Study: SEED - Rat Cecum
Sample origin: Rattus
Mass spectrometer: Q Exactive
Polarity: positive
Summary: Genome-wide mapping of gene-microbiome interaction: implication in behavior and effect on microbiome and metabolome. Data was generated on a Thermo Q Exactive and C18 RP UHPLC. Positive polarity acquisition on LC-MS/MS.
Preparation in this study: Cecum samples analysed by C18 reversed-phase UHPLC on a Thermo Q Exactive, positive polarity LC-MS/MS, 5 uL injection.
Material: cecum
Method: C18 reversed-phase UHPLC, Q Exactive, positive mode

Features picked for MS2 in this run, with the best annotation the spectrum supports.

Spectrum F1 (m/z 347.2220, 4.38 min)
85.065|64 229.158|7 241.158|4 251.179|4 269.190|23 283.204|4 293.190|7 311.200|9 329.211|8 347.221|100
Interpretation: Fragment formulas: 311.200 C21H27O2+, 269.190 C19H25O+, 85.065 C5H9O+. Composition C21H31O4+; not identified further. Likely class: Steroids and steroid derivatives. Estimated probability 1.00.

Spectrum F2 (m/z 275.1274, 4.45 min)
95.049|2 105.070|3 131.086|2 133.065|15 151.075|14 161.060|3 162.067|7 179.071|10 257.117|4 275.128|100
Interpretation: Fragment formulas: 257.117 C16H17O3+, 179.071 C10H11O3+, 151.075 C9H11O2+, 133.065 C9H9O+. Composition C16H19O4+; not identified further. Estimated probability 0.99.

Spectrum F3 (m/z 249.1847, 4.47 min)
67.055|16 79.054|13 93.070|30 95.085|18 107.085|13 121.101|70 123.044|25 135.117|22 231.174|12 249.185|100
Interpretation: Composition C16H25O2+; not identified further. Estimated probability 1.00.

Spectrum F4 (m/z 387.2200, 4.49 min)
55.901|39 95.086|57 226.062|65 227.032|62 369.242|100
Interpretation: No annotation.

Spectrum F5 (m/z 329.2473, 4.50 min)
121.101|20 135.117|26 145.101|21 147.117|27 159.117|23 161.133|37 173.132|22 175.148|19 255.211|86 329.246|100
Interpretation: Composition C22H33O2+; not identified further. Likely class: Steroids and steroid derivatives. Estimated probability 1.00.

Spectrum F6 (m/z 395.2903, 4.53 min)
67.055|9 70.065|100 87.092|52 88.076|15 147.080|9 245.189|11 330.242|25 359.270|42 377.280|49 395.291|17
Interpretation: Likely formula C22H38N2O4 ([M+H]+, ion C22H39N2O4+). Estimated probability 0.84.

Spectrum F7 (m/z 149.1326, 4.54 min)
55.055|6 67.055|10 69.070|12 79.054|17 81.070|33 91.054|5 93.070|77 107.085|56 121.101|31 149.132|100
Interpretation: Composition C11H17+; not identified further. Estimated probability 1.00.

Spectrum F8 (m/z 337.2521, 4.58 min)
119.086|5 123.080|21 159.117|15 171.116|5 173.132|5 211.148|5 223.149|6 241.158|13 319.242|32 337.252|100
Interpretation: Assigned ions: 319.242 C24H31+, 159.117 C12H15+, 123.080 C8H11O+. Composition C24H33O+; not identified further. Estimated probability 0.96.

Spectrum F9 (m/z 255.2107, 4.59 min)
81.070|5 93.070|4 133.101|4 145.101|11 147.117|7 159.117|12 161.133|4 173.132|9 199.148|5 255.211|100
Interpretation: Composition C19H27+; not identified further. Likely class: Steroids and steroid derivatives. Estimated probability 1.00.
Candidates for C19H30O2 [M+H-2H2O]+, with the chance of each: CC12C=CCC1C1C(O)CC3CC(O)CCC3(C)C1CC2: 0.10; other: 0.90

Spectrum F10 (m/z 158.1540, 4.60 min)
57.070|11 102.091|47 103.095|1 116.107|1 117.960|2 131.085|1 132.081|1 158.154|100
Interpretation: Likely formula C9H19NO ([M+H]+, ion C9H20NO+). Estimated probability 0.98.

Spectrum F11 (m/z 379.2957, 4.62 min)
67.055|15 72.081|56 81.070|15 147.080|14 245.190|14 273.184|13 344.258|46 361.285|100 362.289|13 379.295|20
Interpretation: Likely formula C22H38N2O3 ([M+H]+, ion C22H39N2O3+). Estimated probability 0.89.

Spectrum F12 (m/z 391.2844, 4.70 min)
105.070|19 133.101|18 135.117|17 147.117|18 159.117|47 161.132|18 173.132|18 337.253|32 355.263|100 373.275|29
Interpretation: Likely formula C24H38O4 ([M+H]+, ion C24H39O4+). Likely class: Steroids and steroid derivatives. Estimated probability 0.81.
Candidates for C24H38O4 [M+H]+, with the chance of each: CC(CCC(=O)O)C1CCC2C3CC(=O)C4CC(O)CCC4(C)C3CCC12C: 0.09; 3beta,7beta-Dihydroxychol-5-en-24-oic Acid, CC(CCC(=O)O)C1CCC2C3C(O)C=C4CC(O)CCC4(C)C3CCC12C: 0.05; other: 0.86

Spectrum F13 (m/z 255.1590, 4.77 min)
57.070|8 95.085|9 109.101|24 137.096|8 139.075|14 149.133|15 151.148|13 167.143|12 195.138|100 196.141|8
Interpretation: Composition C14H23O4+; not identified further. Estimated probability 0.99.

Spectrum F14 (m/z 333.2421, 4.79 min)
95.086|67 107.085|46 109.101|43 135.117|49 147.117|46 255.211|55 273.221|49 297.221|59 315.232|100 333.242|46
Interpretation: Likely formula C21H32O3 ([M+H]+, ion C21H33O3+). Estimated probability 0.87.
Candidates for C21H32O3 [M+H]+, with the chance of each: Alfaxalone, CC(=O)C1CCC2C3CCC4CC(O)CCC4(C)C3C(=O)CC12C: 0.24; CC(=O)C1CCC2C3CCC4CCC(O)CC4(C)C3C(=O)CC12C: 0.06; CC(=O)C1CCC2C3CCC4CCCC(O)C4(C)C3C(=O)CC12C: 0.05; CC(=O)C1CCC2C3CCC4CC(O)C(=O)CC4(C)C3CCC12C: 0.05; CC(=O)C1CCC2(C)C(CCC3C4CCC(=O)OC4(C)CCC32)C1 (in silico): 0.03; other: 0.57

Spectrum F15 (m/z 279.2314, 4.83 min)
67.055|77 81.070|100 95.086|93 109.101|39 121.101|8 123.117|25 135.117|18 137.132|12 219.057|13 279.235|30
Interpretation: Fragment formulas: 135.117 C10H15+, 123.117 C9H15+, 109.101 C8H13+, 95.086 C7H11+, 81.070 C6H9+, 67.055 C5H7+. Composition C18H31O2+; not identified further. Likely class: Fatty Acyls. Estimated probability 1.00.

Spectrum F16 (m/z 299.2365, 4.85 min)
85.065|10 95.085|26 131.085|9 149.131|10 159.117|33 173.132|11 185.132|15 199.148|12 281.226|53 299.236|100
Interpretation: Composition C21H31O+; not identified further. Likely class: Steroids and steroid derivatives. Estimated probability 1.00.

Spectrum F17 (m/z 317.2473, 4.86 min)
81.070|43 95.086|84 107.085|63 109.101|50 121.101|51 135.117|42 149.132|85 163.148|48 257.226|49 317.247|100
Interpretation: Composition C21H33O2+; not identified further. Estimated probability 1.00.

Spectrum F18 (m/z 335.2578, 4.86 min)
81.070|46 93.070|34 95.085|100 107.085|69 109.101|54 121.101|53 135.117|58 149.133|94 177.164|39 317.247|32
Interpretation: Peaks explained: 149.133 C11H17+, 95.085 C7H11+. Composition C21H35O3+; not identified further. Estimated probability 1.00.

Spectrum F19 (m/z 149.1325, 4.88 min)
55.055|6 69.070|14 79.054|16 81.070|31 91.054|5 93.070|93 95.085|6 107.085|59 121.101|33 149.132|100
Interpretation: Assigned ions: 107.085 C8H11+, 93.070 C7H9+. Composition C11H17+; not identified further. Estimated probability 1.00.

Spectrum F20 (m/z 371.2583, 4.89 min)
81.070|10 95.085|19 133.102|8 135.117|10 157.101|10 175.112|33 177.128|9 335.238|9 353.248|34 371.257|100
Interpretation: Composition C24H35O3+; not identified further. Likely class: Steroids and steroid derivatives. Estimated probability 1.00.

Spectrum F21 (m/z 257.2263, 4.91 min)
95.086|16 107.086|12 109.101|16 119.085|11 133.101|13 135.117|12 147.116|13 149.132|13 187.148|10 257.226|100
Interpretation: Composition C19H29+; not identified further. Estimated probability 1.00.

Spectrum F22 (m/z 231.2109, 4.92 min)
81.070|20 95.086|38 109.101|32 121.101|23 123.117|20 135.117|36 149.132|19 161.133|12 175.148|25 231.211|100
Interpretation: Composition C17H27+; not identified further. Estimated probability 1.00.

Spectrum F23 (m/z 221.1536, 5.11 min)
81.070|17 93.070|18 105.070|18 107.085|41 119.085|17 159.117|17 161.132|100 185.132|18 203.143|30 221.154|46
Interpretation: Composition C14H21O2+; not identified further. Estimated probability 1.00.

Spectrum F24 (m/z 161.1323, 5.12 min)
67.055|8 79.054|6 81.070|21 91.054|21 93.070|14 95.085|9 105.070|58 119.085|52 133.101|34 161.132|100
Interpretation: Composition C12H17+; not identified further. Estimated probability 0.99.

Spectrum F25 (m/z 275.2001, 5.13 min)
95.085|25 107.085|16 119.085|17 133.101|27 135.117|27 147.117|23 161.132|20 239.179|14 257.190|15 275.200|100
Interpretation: Fragments: 147.117 C11H15+, 135.117 C10H15+, 133.101 C10H13+, 95.085 C7H11+. Composition C18H27O2+; not identified further. Estimated probability 1.00.

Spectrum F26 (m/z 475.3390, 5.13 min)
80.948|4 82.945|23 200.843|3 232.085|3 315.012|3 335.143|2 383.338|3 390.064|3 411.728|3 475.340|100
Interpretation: No confident match or formula.

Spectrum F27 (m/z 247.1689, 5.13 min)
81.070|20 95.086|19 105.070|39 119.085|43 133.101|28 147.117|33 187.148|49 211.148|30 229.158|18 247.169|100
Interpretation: Fragments: 211.148 C16H19+, 187.148 C14H19+, 147.117 C11H15+, 133.101 C10H13+, 119.085 C9H11+, 105.070 C8H9+. Composition C16H23O2+; not identified further. Estimated probability 1.00.

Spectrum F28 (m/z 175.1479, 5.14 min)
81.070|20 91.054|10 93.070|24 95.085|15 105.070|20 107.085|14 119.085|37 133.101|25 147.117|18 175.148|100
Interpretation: Composition C13H19+; not identified further. Estimated probability 1.00.

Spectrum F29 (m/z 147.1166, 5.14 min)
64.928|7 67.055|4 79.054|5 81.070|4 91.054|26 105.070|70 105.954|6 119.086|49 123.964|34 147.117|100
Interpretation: Composition C11H15+; not identified further. Estimated probability 1.00.

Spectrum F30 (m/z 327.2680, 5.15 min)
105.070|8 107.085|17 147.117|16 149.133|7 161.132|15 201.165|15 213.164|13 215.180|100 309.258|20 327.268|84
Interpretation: Composition C23H35O+; not identified further. Estimated probability 1.00.

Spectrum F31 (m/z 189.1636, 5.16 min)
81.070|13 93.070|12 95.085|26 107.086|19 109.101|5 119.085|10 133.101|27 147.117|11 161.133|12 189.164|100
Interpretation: Main product ions: 133.101 C10H13+, 107.086 C8H11+, 95.085 C7H11+, 81.070 C6H9+. Composition C14H21+; not identified further. Estimated probability 1.00.

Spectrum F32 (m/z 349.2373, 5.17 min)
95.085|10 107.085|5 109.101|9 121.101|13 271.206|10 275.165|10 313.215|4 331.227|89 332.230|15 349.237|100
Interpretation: Fragment formulas: 331.227 C21H31O3+, 121.101 C9H13+. Likely formula C21H32O4 ([M+H]+, ion C21H33O4+). Likely class: Prenol lipids. Estimated probability 0.96.
Candidates for C21H32O4 [M+H]+, with the chance of each: Alfadolone, CC12CC(=O)C3C(CCC4CC(O)CCC43C)C1CCC2C(=O)CO: 0.40; CC(=O)C1(O)CCC2C3CCC4CC(O)CCC4(C)C3C(=O)CC21C: 0.06; other: 0.54

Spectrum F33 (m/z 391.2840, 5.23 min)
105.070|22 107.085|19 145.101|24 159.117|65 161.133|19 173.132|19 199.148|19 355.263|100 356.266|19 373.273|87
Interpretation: Main product ions: 373.273 C24H37O3+, 355.263 C24H35O2+, 159.117 C12H15+. Composition C24H39O4+; not identified further. Likely class: Steroids and steroid derivatives. Estimated probability 1.00.

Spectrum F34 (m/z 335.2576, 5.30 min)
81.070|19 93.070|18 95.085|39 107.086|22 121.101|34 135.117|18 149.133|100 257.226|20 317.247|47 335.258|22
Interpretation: Main product ions: 317.247 C21H33O2+, 149.133 C11H17+. Composition C21H35O3+; not identified further. Estimated probability 0.99.

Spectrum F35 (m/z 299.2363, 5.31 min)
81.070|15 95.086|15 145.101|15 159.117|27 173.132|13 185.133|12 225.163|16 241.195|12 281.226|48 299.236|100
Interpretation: Composition C21H31O+; not identified further. Likely class: Steroids and steroid derivatives. Estimated probability 1.00.

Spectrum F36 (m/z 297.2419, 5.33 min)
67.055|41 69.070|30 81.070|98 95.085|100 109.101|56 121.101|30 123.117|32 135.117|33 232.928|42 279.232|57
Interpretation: Composition C18H33O3+; not identified further. Estimated probability 1.00.

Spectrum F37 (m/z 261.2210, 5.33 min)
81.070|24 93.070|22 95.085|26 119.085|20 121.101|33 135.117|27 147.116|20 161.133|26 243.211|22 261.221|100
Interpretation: Composition C18H29O+; not identified further. Estimated probability 1.00.

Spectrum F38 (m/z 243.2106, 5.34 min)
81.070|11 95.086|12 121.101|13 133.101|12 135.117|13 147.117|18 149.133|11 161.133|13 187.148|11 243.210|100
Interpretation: Assigned ions: 161.133 C12H17+, 147.117 C11H15+, 135.117 C10H15+. Composition C18H27+; not identified further. Estimated probability 1.00.
